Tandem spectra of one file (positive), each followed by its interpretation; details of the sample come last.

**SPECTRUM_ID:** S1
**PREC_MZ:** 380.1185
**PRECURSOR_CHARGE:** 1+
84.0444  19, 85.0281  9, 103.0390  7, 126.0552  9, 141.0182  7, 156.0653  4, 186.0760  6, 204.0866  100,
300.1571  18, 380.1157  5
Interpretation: Level 4: C14H22NO11+. Retention 12.4 min.
Assigned peaks: 84.0444 C4H6NO+; 85.0281 C4H5O2+; 103.0390 C4H7O3+; 126.0552 C6H8NO2+; 141.0182 C6H5O4+; 186.0760 C8H12NO4+; 204.0866 C8H14NO5+; 380.1157 C14H22NO11+ (precursor)

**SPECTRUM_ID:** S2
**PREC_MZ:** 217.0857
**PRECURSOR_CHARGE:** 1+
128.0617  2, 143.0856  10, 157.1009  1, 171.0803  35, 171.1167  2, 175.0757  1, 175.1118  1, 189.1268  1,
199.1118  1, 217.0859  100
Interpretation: The ion is C13H13O3+. Confidence 1.00. Retention 12.4 min.
Assigned peaks: 143.0856 C11H11+ loss of C2H2O3; 171.0803 C12H11O+ loss of CH2O2; 217.0859 C13H13O3+ (precursor)

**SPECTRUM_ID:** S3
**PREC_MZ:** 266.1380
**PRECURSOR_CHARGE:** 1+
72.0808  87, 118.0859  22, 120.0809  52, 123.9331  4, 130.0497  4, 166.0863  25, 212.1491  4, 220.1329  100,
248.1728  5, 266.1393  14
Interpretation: The ion is C14H20NO4+. Class: Carboxylic acids and derivatives. Confidence 0.99. Retention 12.4 min.
Assigned peaks: 72.0808 C4H10N+; 118.0859 C5H12NO2+; 120.0809 C8H10N+; 130.0497 C5H8NO3+; 166.0863 C9H12NO2+; 220.1329 C13H18NO2+ loss of CH2O2; 266.1393 C14H20NO4+ (precursor)

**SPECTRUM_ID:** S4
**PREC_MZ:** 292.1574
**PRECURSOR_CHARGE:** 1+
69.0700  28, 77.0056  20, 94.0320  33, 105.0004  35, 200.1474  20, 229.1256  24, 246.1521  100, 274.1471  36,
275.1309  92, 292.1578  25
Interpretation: C13H26NO4S+; most likely C13H25NO4S as [M+H]+. No structure assigned. Class: Carboxylic acids and derivatives. Confidence 0.99. Retention 12.4 min.
Possible structures for C13H25NO4S [M+H]+ (probability): CCCCCCCCC(SCC(N)C(=O)O)C(=O)O (in silico): 0.11; none of these: 0.89
Assigned peaks: 69.0700 C5H9+; 77.0056 C2H5OS+; 94.0320 C2H8NOS+; 105.0004 C3H5O2S+; 200.1474 C11H22NS+ loss of C2H4O4; 229.1256 C12H21O2S+ loss of CH5NO2; 246.1521 C12H24NO2S+ loss of CH2O2; 274.1471 C13H24NO3S+ loss of H2O; 275.1309 C13H23O4S+ loss of NH3; 292.1578 C13H26NO4S+ (precursor)

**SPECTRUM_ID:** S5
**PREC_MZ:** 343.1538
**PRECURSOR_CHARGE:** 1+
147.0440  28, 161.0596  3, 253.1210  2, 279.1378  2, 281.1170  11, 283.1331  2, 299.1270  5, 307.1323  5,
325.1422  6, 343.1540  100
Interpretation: The ion is C20H23O5+. Confidence 1.00. Retention 12.5 min.
Assigned peaks: 147.0440 C9H7O2+; 161.0596 C10H9O2+; 279.1378 C19H19O2+ loss of CH2O2 + H2O; 281.1170 C18H17O3+ loss of C2H6O2; 283.1331 C18H19O3+ loss of C2H4O2; 299.1270 C18H19O4+ loss of C2H4O; 307.1323 C20H19O3+ loss of 2 H2O; 325.1422 C20H21O4+ loss of H2O; 343.1540 C20H23O5+ (precursor)

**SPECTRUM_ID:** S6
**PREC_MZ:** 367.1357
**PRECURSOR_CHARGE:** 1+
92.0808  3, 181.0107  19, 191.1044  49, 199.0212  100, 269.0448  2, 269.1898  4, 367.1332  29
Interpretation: C16H24NaO8+; most likely C16H24O8 as [M+Na]+. No structure assigned. Class: Organooxygen compounds. Confidence 0.99. Retention 12.5 min.
Assigned peaks: 181.0107 C6H6NaO5+; 191.1044 C10H16NaO2+; 199.0212 C6H8NaO6+; 367.1332 C16H24NaO8+ (precursor)

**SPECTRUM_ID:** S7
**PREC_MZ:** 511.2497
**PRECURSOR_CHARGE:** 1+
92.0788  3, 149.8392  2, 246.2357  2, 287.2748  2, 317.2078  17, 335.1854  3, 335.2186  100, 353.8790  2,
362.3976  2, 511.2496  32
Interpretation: Unassigned. Retention 12.5 min.

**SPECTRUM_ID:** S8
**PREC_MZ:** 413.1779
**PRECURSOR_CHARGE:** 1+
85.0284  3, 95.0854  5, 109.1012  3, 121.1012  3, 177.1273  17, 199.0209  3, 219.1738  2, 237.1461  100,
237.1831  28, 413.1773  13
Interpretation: C18H30NaO9+; most likely C18H30O9 as [M+Na]+. No structure assigned. Confidence 0.96. Retention 12.5 min.
Assigned peaks: 95.0854 C7H11+; 177.1273 C12H17O+; 237.1461 C12H22NaO3+; 237.1831 C13H26NaO2+; 413.1773 C18H30NaO9+ (precursor)

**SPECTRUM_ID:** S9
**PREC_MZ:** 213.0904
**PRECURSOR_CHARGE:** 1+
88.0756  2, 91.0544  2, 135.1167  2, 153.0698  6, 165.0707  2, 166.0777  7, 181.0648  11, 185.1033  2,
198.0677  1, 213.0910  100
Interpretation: The ion is C14H13O2+. Confidence 0.98. Retention 12.5 min.
Assigned peaks: 91.0544 C7H7+; 153.0698 C12H9+ loss of C2H4O2; 165.0707 C13H9+ loss of CH4O2; 166.0777 C13H10+•; 181.0648 C13H9O+ loss of CH4O; 198.0677 C13H10O2+•; 213.0910 C14H13O2+ (precursor)

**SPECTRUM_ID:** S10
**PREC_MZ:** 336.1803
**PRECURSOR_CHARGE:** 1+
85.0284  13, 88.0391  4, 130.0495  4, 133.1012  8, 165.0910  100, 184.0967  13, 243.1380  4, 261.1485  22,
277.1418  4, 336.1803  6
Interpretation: The ion is C18H26NO5+. Class: Carboxylic acids and derivatives. Confidence 1.00. Retention 12.5 min.
Assigned peaks: 85.0284 C4H5O2+; 88.0391 C3H6NO2+; 130.0495 C5H8NO3+; 133.1012 C10H13+; 165.0910 C10H13O2+; 184.0967 C9H14NO3+; 261.1485 C16H21O3+ loss of C2H5NO2; 336.1803 C18H26NO5+ (precursor)

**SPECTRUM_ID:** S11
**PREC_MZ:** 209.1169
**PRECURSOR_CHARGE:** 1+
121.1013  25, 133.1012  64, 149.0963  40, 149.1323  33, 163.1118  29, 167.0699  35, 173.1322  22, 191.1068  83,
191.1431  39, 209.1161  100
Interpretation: Level 3: related to the [M+H]+ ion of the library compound, CC(C(=O)O)=C1CCC2(C)CCC(=O)C(C)C2C1=O, with -C3H4O (-56.0262 Da). 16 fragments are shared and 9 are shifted. So [M+H]+ of C12H16O3. The formula is firmer than the structure. Retention 12.5 min.
Assigned peaks: 121.1013 C9H13+ loss of C3H4O3; 133.1012 C10H13+ loss of C2H4O3; 149.0963 C10H13O+ loss of C2H4O2; 163.1118 C11H15O+ loss of CH2O2; 191.1068 C12H15O2+ loss of H2O; 209.1161 C12H17O3+ (precursor)

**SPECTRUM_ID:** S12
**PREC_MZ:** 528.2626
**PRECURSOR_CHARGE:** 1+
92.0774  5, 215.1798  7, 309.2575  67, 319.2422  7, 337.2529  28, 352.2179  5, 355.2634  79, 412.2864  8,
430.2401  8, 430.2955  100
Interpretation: C26H42NO8S+; most likely C26H41NO8S as [M+H]+. No structure assigned. Class: Steroids and steroid derivatives. Confidence 0.97. Retention 12.6 min.
Possible structures for C26H41NO8S [M+H]+ (probability): CC(CCC(=O)NCC(=O)O)C1CCC2C3CCC4CC(OS(=O)(=O)O)CCC4(C)C3CC(=O)C12C (in silico): 0.22; none of these: 0.78
Assigned peaks: 215.1798 C16H23+; 309.2575 C23H33+; 319.2422 C24H31+; 337.2529 C24H33O+; 355.2634 C24H35O2+; 412.2864 C23H42NO3S+; 430.2401 C25H36NO3S+ loss of CH6O5; 430.2955 C26H40NO4+ loss of H2O4S

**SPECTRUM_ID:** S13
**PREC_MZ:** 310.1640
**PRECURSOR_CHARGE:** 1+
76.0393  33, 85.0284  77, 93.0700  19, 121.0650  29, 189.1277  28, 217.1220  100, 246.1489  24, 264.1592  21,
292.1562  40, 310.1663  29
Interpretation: The ion is C16H24NO5+. Confidence 0.93. Retention 12.6 min.
Assigned peaks: 76.0393 C2H6NO2+; 85.0284 C4H5O2+; 93.0700 C7H9+; 121.0650 C8H9O+; 189.1277 C13H17O+; 217.1220 C14H17O2+ loss of C2H7NO3; 246.1489 C15H20NO2+ loss of CH2O2 + H2O; 264.1592 C15H22NO3+ loss of CH2O2; 310.1663 C16H24NO5+ (precursor)

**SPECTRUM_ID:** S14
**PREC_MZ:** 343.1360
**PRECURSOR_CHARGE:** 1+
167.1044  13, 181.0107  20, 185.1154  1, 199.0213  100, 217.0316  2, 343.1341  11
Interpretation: C14H24NaO8+; most likely C14H24O8 as [M+Na]+. No structure assigned. Class: Organooxygen compounds. Confidence 0.99. Retention 12.6 min.
Possible structures for C14H24O8 [M+Na]+ (probability): Valproic acid acyl-glucuronide, CCCC(CCC)C(=O)OC1OC(C(=O)O)C(O)C(O)C1O: 0.16; Octanoylglucuronide, CCCCCCCC(=O)OC1OC(C(=O)O)C(O)C(O)C1O: 0.04; CCCCC(CC)C(=O)OC1OC(C(=O)O)C(O)C(O)C1O: 0.04; none of these: 0.76
Assigned peaks: 167.1044 C8H16NaO2+; 181.0107 C6H6NaO5+; 199.0213 C6H8NaO6+; 343.1341 C14H24NaO8+ (precursor)

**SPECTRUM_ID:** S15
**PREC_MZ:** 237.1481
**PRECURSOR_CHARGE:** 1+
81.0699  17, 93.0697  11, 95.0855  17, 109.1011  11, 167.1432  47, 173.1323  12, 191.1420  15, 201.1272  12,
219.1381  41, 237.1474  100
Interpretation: The ion is C14H21O3+. Confidence 0.99. Retention 12.6 min.
Assigned peaks: 81.0699 C6H9+; 93.0697 C7H9+; 95.0855 C7H11+; 109.1011 C8H13+; 167.1432 C11H19O+ loss of C3H2O2; 173.1323 C13H17+ loss of CH2O2 + H2O; 191.1420 C13H19O+ loss of CH2O2; 201.1272 C14H17O+ loss of 2 H2O; 219.1381 C14H19O2+ loss of H2O; 237.1474 C14H21O3+ (precursor)

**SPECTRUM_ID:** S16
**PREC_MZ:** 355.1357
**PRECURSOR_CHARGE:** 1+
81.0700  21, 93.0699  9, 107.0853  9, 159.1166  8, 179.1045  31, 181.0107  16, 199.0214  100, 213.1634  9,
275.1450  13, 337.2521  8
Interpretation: C15H24NaO8+; most likely C15H24O8 as [M+Na]+. No structure assigned. Confidence 0.97. Retention 12.6 min.
Assigned peaks: 81.0700 C6H9+; 93.0699 C7H9+; 107.0853 C8H11+; 159.1166 C12H15+; 179.1045 C9H16NaO2+; 181.0107 C6H6NaO5+; 199.0214 C6H8NaO6+

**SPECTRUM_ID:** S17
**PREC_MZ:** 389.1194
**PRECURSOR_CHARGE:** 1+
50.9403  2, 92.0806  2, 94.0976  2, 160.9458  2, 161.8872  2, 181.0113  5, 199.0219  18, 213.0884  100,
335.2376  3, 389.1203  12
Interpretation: C18H22NaO8+; most likely C18H22O8 as [M+Na]+. No structure assigned. Class: Organooxygen compounds. Confidence 0.95. Retention 12.6 min.
Assigned peaks: 181.0113 C6H6NaO5+; 199.0219 C6H8NaO6+; 213.0884 C12H14NaO2+; 389.1203 C18H22NaO8+ (precursor)

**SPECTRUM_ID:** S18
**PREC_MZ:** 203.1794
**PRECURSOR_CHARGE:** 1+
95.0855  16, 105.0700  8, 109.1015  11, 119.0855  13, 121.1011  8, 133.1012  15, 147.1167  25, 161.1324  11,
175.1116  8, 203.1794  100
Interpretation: The ion is C15H23+. Confidence 1.00. Retention 12.7 min.
Assigned peaks: 95.0855 C7H11+; 105.0700 C8H9+ loss of C7H14; 109.1015 C8H13+ loss of C7H10; 119.0855 C9H11+ loss of C6H12; 121.1011 C9H13+ loss of C6H10; 133.1012 C10H13+ loss of C5H10; 147.1167 C11H15+ loss of C4H8; 161.1324 C12H17+ loss of C3H6; 203.1794 C15H23+ (precursor)

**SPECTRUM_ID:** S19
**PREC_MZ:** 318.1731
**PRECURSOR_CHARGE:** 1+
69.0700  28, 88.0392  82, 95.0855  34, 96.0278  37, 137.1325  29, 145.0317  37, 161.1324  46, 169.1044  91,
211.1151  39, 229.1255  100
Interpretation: C15H28NO4S+; most likely C15H27NO4S as [M+H]+. No structure assigned. Class: Carboxylic acids and derivatives. Confidence 0.73. Retention 12.7 min.
Possible structures for C15H27NO4S [M+H]+ (probability): CCCCCCC=CCC(CC(=O)O)SCC(N)C(=O)O (in silico): 0.05; CCCCCCCC1CC(SCC(N)C(=O)O)CC(=O)O1 (in silico): 0.05; none of these: 0.90
Assigned peaks: 69.0700 C5H9+; 88.0392 C3H6NO2+; 95.0855 C7H11+; 137.1325 C10H17+; 145.0317 C6H9O2S+; 161.1324 C12H17+; 169.1044 C10H17S+; 211.1151 C12H19OS+; 229.1255 C12H21O2S+ loss of C3H7NO2

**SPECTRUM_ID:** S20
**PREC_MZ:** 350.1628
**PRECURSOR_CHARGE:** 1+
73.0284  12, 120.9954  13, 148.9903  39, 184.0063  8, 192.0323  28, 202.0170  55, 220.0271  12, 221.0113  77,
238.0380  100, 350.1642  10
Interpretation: C15H28NO6S+; most likely C15H27NO6S as [M+H]+. No structure assigned. Class: Carboxylic acids and derivatives. Confidence 0.95. Retention 12.7 min.
Assigned peaks: 73.0284 C3H5O2+; 120.9954 C3H5O3S+; 148.9903 C4H5O4S+; 184.0063 C7H6NO3S+; 192.0323 C6H10NO4S+; 220.0271 C7H10NO5S+; 221.0113 C7H9O6S+; 238.0380 C7H12NO6S+; 350.1642 C15H28NO6S+ (precursor)

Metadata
Source: Homo sapiens
Sample: method: LC-MS/MS positive, data-dependent MS2 setting IE1; material: urine; treatment: nonsmokers
Dataset: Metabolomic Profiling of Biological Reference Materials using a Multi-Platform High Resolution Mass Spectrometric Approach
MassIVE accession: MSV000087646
